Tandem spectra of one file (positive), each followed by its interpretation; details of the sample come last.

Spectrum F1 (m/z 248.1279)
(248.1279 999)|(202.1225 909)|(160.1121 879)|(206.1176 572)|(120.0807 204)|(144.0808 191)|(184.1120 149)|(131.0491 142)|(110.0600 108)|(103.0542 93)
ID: Ion C14H18NO3+, likely [M+H]+ of C14H17NO3; structure open. Class: Carboxylic acids and derivatives. Confidence 0.98. It comes off at 3.9 min.
Assigned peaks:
103.0542: C8H7+
110.0600: C6H8NO+
120.0807: C8H10N+
131.0491: C9H7O+
144.0808: C10H10N+
160.1121: C11H14N+
184.1120: C13H14N+
202.1225: C13H16NO+
206.1176: C12H16NO2+
248.1279: precursor
Possible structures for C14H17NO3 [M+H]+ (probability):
44% 2-(4-oxopent-2-en-2-ylamino)-3-phenylpropanoic acid, CC(=O)C=C(C)NC(Cc1ccccc1)C(=O)O
56% something else

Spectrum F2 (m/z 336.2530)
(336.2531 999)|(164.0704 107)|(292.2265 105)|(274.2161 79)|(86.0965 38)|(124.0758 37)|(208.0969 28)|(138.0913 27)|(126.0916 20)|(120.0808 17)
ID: Composition C20H34NO3+; not identified further. Confidence 0.99. It comes off at 4.0 min.
Assigned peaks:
86.0965: C5H12N+
120.0808: C8H10N+
124.0758: C7H10NO+
126.0916: C7H12NO+
138.0913: C8H12NO+
164.0704: C9H10NO2+
208.0969: C11H14NO3+
274.2161: C18H28NO+
292.2265: C18H30NO2+
336.2531: precursor

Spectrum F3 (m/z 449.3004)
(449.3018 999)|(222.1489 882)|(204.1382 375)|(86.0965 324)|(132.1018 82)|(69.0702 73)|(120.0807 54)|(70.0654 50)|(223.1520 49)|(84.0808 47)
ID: Tentative composition C25H41N2O5+. Confidence 0.51. It comes off at 4.0 min.
Assigned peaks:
69.0702: C5H9+
70.0654: C4H8N+
84.0808: C5H10N+
86.0965: C5H12N+
120.0807: C8H10N+
132.1018: C6H14NO2+
204.1382: C13H18NO+
222.1489: C13H20NO2+
449.3018: precursor

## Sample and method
Species: Homo sapiens
Acquired on: Q Exactive
Study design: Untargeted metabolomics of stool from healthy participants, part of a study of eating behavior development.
This injection: method: C18 RP-UHPLC, Q Exactive, positive mode; extract: ethanol-water (9:1); clinical group: healthy; material: stool
Title: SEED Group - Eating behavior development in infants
Tags: Metabolomics
Repository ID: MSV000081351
